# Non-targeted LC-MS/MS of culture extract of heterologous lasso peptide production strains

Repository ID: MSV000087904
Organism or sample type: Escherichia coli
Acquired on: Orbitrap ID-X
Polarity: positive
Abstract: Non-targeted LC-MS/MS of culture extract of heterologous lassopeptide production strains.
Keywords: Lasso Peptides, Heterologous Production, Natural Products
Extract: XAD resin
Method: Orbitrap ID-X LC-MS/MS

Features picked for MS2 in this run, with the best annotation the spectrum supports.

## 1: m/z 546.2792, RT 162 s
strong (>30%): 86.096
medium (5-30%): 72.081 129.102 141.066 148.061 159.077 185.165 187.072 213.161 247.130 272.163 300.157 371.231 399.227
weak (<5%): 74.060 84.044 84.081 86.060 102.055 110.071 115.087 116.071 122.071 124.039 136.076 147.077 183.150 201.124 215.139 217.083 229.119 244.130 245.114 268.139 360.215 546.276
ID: Ion C23H40N5O10+, likely [M+H]+ of C23H39N5O10; structure open.
Peaks:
546.276 C23H40N5O10+ (precursor)
247.130 C10H19N2O5+
245.114 C10H17N2O5+
229.119 C10H17N2O4+
213.161 C11H21N2O2+
187.072 C7H11N2O4+
185.165 C10H21N2O+
159.077 C6H11N2O3+
148.061 C5H10NO4+
141.066 C6H9N2O2+
129.102 C6H13N2O+
86.096 C5H12N+
84.081 C5H10N+
72.081 C4H10N+
Candidates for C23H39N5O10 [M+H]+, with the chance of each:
CCC(C)C(NC(=O)C(CCC(=O)O)NC(=O)CN)C(=O)NC(C(=O)NC(CCC(=O)O)C(=O)O)C(C)C (in silico) 0.13
other 0.87

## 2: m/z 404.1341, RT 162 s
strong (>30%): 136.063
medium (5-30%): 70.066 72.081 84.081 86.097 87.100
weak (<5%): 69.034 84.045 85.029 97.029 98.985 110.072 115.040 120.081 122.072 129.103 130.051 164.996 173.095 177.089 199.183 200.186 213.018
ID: Ion C14H23N5O7P+, likely [M+H]+ of C14H22N5O7P; structure open. Likely class: Purine nucleotides.
Peaks:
97.029 C5H5O2+
86.097 C5H12N+
84.081 C5H10N+
72.081 C4H10N+
70.066 C4H8N+
Candidates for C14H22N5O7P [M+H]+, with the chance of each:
B-Factor, CCCCOP(=O)(O)OC1C(CO)OC(n2cnc3c(N)ncnc32)C1O 0.27
CCCCOC1C(OP(=O)(O)O)C(CO)OC1n1cnc2c(N)ncnc21 (in silico) 0.04
CCCCOP(=O)(O)OC1C(O)C(CO)OC1n1cnc2c(N)ncnc21 (in silico) 0.03
other 0.66

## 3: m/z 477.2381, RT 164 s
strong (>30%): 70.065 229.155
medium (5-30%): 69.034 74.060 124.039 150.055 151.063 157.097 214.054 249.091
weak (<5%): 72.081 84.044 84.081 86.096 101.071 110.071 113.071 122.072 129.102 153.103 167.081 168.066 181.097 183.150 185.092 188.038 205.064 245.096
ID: Composition C20H37N4O7S+; not identified further.
Peaks:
229.155 C11H21N2O3+
214.054 C9H12NO3S+
157.097 C7H13N2O2+
151.063 C8H9NO2+•
150.055 C8H8NO2+
124.039 C6H6NO2+
86.096 C5H12N+
74.060 C3H8NO+
70.065 C4H8N+
69.034 C4H5O+

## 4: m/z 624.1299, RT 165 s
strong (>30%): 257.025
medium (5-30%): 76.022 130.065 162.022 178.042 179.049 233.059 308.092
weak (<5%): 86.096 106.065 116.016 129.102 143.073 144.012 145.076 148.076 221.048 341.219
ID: No annotation.

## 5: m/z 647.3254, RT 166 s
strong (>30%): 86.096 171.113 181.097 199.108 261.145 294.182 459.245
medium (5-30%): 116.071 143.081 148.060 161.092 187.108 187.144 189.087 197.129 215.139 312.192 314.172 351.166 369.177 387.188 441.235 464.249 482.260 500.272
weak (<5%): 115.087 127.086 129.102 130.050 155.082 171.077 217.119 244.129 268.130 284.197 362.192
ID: Ion C27H47N6O12+, likely [M+H]+ of C27H46N6O12; structure open.
Peaks:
387.188 C16H27N4O7+
362.192 C15H28N3O7+
314.172 C14H24N3O5+
312.192 C15H26N3O4+
294.182 C15H24N3O3+
268.130 C12H18N3O4+
261.145 C11H21N2O5+
215.139 C10H19N2O3+
199.108 C9H15N2O3+
197.129 C10H17N2O2+
189.087 C7H13N2O4+
187.144 C9H19N2O2+
187.108 C8H15N2O3+
181.097 C9H13N2O2+
171.113 C8H15N2O2+
161.092 C6H13N2O3+
155.082 C7H11N2O2+
148.060 C5H10NO4+
143.081 C6H11N2O2+
116.071 C5H10NO2+
86.096 C5H12N+

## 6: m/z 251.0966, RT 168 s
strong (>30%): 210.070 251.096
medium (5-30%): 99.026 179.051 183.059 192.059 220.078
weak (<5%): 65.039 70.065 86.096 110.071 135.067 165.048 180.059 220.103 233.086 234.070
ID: Composition C11H15N4OS+; not identified further.
Peaks:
251.096 C11H15N4OS+ (precursor)
220.078 C10H12N4S+•
210.070 C9H12N3OS+ loss of C2H3N
192.059 C9H10N3S+ loss of C2H5NO
183.059 C8H11N2OS+ loss of C3H4N2
179.051 C8H9N3S+•
99.026 C5H7S+ loss of C6H8N4O

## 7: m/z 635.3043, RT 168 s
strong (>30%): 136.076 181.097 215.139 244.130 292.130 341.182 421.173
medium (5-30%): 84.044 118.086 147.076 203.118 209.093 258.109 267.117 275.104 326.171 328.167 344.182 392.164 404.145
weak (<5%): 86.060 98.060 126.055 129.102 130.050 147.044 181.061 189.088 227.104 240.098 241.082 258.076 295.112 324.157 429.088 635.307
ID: Ion C29H43N6O10+, likely [M+H]+ of C29H42N6O10; structure open.
Peaks:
635.307 C29H43N6O10+ (precursor)
421.173 C19H25N4O7+
404.145 C19H22N3O7+
344.182 C15H26N3O6+
341.182 C15H25N4O5+
326.171 C15H24N3O5+
295.112 C22H15O+
292.130 C14H18N3O4+
267.117 C21H15+
258.109 C10H16N3O5+
244.130 C10H18N3O4+
215.139 C10H19N2O3+
209.093 C10H13N2O3+
203.118 C12H15N2O+
181.097 C9H13N2O2+
181.061 C8H9N2O3+
147.076 C5H11N2O3+
147.044 C9H7O2+
136.076 C8H10NO+
118.086 C5H12NO2+
84.044 C4H6NO+
Candidates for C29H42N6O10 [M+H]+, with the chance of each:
CC(C)C(NC(=O)C1CCCN1C(=O)C(CCC(=O)O)NC(=O)C(CCC(N)=O)NC(=O)C(N)Cc1ccc(O)cc1)C(=O)O (in silico) 0.23
other 0.77

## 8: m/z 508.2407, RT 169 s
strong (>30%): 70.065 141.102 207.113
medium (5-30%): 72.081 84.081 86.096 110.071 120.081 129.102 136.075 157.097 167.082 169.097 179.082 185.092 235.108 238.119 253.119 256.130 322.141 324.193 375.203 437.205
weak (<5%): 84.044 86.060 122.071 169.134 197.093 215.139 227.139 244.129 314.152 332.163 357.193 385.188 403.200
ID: Ion C23H34N5O8+, likely [M+H]+ of C23H33N5O8; structure open. Likely class: Polypeptides.
Peaks:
357.193 C19H25N4O3+ loss of C4H9NO5
322.141 C15H20N3O5+ loss of C8H14N2O3
256.130 C11H18N3O4+
253.119 C12H17N2O4+
238.119 C11H16N3O3+
235.108 C12H15N2O3+
215.139 C10H19N2O3+
207.113 C11H15N2O2+
185.092 C8H13N2O3+
179.082 C9H11N2O2+
169.097 C8H13N2O2+
167.082 C8H11N2O2+
157.097 C7H13N2O2+
141.102 C7H13N2O+
136.075 C8H10NO+
129.102 C6H13N2O+
122.071 C6H8N3+
120.081 C8H10N+
110.071 C5H8N3+
86.096 C5H12N+
84.081 C5H10N+
72.081 C4H10N+
70.065 C4H8N+
Candidates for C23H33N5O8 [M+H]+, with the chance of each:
CC(N)C(=O)N1CCCC1C(=O)NC(CO)C(=O)NC(Cc1ccccc1)C(=O)NC(CO)C(=O)O (in silico) 0.20
other 0.80

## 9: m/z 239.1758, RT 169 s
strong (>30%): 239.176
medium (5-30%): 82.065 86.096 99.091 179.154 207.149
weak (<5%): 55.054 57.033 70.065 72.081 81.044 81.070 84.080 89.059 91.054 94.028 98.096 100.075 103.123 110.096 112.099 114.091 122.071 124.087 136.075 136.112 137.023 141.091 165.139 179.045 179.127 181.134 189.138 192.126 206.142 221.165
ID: Ion C13H23N2O2+, likely [M+H]+ of C13H22N2O2; structure open.
Peaks:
239.176 C13H23N2O2+ (precursor)
221.165 C13H21N2O+ loss of H2O
207.149 C12H19N2O+ loss of CH4O
206.142 C12H18N2O+•
189.138 C12H17N2+ loss of CH6O2
181.134 C10H17N2O+ loss of C3H6O
179.154 C11H19N2+ loss of C2H4O2
165.139 C10H17N2+ loss of C3H6O2
141.091 C8H13O2+ loss of C5H10N2
136.112 C9H14N+ loss of C4H9NO2
136.075 C8H10NO+ loss of C5H13NO
114.091 C6H12NO+ loss of C7H11NO
110.096 C7H12N+ loss of C6H11NO2
103.123 C5H15N2+ loss of C8H8O2
100.075 C5H10NO+ loss of C8H13NO
99.091 C5H11N2+ loss of C8H12O2
98.096 C6H12N+ loss of C7H11NO2
94.028 C5H4NO+ loss of C8H19NO
91.054 C7H7+ loss of C6H16N2O2
86.096 C5H12N+ loss of C8H11NO2
84.080 C5H10N+ loss of C8H13NO2
82.065 C5H8N+ loss of C8H15NO2
81.070 C6H9+ loss of C7H14N2O2
81.044 C4H5N2+ loss of C9H18O2
72.081 C4H10N+ loss of C9H13NO2
70.065 C4H8N+ loss of C9H15NO2
57.033 C3H5O+ loss of C10H18N2O
55.054 C4H7+ loss of C9H16N2O2

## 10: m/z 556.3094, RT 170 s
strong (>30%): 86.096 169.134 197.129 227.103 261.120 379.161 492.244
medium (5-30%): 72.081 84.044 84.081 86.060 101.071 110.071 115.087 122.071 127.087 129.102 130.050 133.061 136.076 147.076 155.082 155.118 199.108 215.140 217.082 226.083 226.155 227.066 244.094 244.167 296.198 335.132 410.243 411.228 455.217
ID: Ion C24H42N7O8+, likely [M+H]+ of C24H41N7O8; structure open.
Peaks:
492.244 C23H34N5O7+ loss of CH8N2O
379.161 C17H23N4O6+ loss of C7H19N3O2
335.132 C10H19N6O7+
227.066 C9H11N2O5+
226.155 C11H20N3O2+
226.083 C10H8N7+
217.082 C8H13N2O5+
215.140 C10H19N2O3+
199.108 C9H15N2O3+
197.129 C10H17N2O2+
169.134 C9H17N2O+
155.118 C8H15N2O+
155.082 C7H11N2O2+
147.076 C5H11N2O3+
136.076 C8H10NO+
133.061 C4H9N2O3+
130.050 C5H8NO3+
129.102 C6H13N2O+
127.087 C6H11N2O+
122.071 C6H8N3+
115.087 C5H11N2O+
110.071 C5H8N3+
101.071 C4H9N2O+
86.096 C5H12N+
86.060 C4H8NO+
84.081 C5H10N+
84.044 C4H6NO+
72.081 C4H10N+

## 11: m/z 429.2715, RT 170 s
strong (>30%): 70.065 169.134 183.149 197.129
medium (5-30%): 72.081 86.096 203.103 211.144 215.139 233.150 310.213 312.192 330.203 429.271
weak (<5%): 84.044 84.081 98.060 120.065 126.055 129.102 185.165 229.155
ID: Composition C20H37N4O6+; not identified further.
Peaks:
429.271 C20H37N4O6+ (precursor)
330.203 C15H28N3O5+ loss of C5H9NO
312.192 C15H26N3O4+ loss of C5H11NO2
310.213 C16H28N3O3+ loss of C4H9NO3
233.150 C10H21N2O4+ loss of C10H16N2O2
215.139 C10H19N2O3+
211.144 C11H19N2O2+
203.103 C8H15N2O4+
197.129 C10H17N2O2+
183.149 C10H19N2O+
169.134 C9H17N2O+
86.096 C5H12N+
72.081 C4H10N+
70.065 C4H8N+

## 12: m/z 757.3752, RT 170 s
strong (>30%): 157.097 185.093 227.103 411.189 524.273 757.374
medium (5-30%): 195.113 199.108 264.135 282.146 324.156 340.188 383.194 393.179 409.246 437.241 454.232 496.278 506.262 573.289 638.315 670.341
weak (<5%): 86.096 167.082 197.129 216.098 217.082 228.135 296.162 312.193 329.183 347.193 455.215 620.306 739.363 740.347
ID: Ion C32H53N8O13+, likely [M+H]+ of C32H52N8O13; structure open.
Peaks:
757.374 C32H53N8O13+ (precursor)
739.363 C32H51N8O12+ loss of H2O
670.341 C29H48N7O11+ loss of C3H5NO2
638.315 C28H44N7O10+ loss of C4H9NO3
496.278 C23H38N5O7+
437.241 C21H33N4O6+
264.135 C13H18N3O3+
228.135 C10H18N3O3+
199.108 C9H15N2O3+
195.113 C10H15N2O2+
185.093 C8H13N2O3+
157.097 C7H13N2O2+

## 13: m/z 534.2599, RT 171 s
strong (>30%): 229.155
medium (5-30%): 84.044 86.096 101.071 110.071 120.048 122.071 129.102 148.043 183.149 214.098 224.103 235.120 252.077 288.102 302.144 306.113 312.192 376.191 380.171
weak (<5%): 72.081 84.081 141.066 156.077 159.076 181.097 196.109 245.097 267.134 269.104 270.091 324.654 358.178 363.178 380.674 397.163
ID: Ion C22H40N5O8S+, likely [M+H]+ of C22H39N5O8S; structure open. Likely class: Polypeptides.
Peaks:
380.171 C19H26NO7+ loss of C3H14N4OS
376.191 C16H30N3O5S+ loss of C6H10N2O3
358.178 C16H28N3O4S+ loss of C6H12N2O4
312.192 C15H26N3O4+
306.113 C11H20N3O5S+
235.120 C11H15N4O2+
229.155 C11H21N2O3+
224.103 C10H14N3O3+
183.149 C10H19N2O+
148.043 C5H10NO2S+
129.102 C6H13N2O+
122.071 C6H8N3+
120.048 C4H10NOS+
110.071 C5H8N3+
101.071 C4H9N2O+
86.096 C5H12N+
84.081 C5H10N+
84.044 C4H6NO+
72.081 C4H10N+

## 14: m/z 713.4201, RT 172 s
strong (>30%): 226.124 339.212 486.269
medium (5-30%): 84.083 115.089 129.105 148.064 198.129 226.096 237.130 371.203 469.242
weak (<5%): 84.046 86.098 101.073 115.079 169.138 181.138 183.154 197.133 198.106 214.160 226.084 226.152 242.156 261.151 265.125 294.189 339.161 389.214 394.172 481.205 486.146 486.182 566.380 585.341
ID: Unknown.

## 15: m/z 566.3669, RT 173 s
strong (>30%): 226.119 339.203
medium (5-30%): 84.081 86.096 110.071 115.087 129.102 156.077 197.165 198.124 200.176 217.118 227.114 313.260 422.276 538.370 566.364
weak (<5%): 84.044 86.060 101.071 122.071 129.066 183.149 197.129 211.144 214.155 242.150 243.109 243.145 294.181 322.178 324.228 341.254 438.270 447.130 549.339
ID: Ion C27H48N7O6+, likely [M+H]+ of C27H47N7O6; structure open.
Peaks:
566.364 C27H48N7O6+ (precursor)
549.339 C27H45N6O6+ loss of NH3
538.370 C26H48N7O5+ loss of CO
422.276 C21H36N5O4+ loss of C6H12N2O2
341.254 C17H33N4O3+
339.203 C16H27N4O4+
313.260 C16H33N4O2+
243.145 C10H19N4O3+
242.150 C11H20N3O3+
227.114 C9H15N4O3+
226.119 C10H16N3O3+
217.118 C9H17N2O4+
200.176 C10H22N3O+
198.124 C9H16N3O2+
197.165 C11H21N2O+
183.149 C10H19N2O+
156.077 C6H10N3O2+
129.102 C6H13N2O+
122.071 C6H8N3+
115.087 C5H11N2O+
110.071 C5H8N3+
86.096 C5H12N+
84.081 C5H10N+
84.044 C4H6NO+

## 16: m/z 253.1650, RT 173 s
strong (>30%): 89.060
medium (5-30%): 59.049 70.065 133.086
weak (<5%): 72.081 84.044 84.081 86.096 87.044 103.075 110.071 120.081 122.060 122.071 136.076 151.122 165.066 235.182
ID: Ion C11H25O6+, likely [M+H]+ of C11H24O6; structure open.
Peaks:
89.060 C4H9O2+ loss of C7H16O4
87.044 C4H7O2+ loss of C7H18O4
59.049 C3H7O+ loss of C8H18O5
Candidates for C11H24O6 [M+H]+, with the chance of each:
CC(CO)OCCOCCOCCOCCO (in silico) 0.11
other 0.89

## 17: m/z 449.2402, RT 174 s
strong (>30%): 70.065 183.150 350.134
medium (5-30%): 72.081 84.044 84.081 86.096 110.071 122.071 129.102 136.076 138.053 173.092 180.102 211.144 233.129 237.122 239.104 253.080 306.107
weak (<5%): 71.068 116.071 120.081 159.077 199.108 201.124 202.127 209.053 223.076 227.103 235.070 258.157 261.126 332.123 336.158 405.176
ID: Ion C22H33N4O6+, likely [M+H]+ of C22H32N4O6; structure open.
Peaks:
405.176 C19H25N4O6+ loss of C3H8
350.134 C16H20N3O6+ loss of C6H13N
306.107 C14H16N3O5+ loss of C8H17NO
239.104 C11H15N2O4+
233.129 C13H17N2O2+
211.144 C11H19N2O2+
201.124 C9H17N2O3+
183.150 C10H19N2O+
180.102 C10H14NO2+
173.092 C7H13N2O3+
136.076 C8H10NO+
129.102 C6H13N2O+
122.071 C6H8N3+
110.071 C5H8N3+
86.096 C5H12N+
84.081 C5H10N+
84.044 C4H6NO+
72.081 C4H10N+
70.065 C4H8N+

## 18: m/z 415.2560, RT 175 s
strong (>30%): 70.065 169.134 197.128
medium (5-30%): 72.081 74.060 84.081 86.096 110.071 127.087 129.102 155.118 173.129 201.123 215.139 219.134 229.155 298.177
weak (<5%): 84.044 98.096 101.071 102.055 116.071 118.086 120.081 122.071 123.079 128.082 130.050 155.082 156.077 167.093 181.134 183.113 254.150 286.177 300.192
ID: Ion C19H35N4O6+, likely [M+H]+ of C19H34N4O6; structure open.
Peaks:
298.177 C14H24N3O4+ loss of C5H11NO2
229.155 C11H21N2O3+ loss of C8H14N2O3
219.134 C9H19N2O4+ loss of C10H16N2O2
215.139 C10H19N2O3+
201.123 C9H17N2O3+
197.128 C10H17N2O2+
173.129 C8H17N2O2+
169.134 C9H17N2O+
155.118 C8H15N2O+
155.082 C7H11N2O2+
129.102 C6H13N2O+
127.087 C6H11N2O+
110.071 C5H8N3+
86.096 C5H12N+
84.081 C5H10N+
74.060 C3H8NO+
72.081 C4H10N+
70.065 C4H8N+
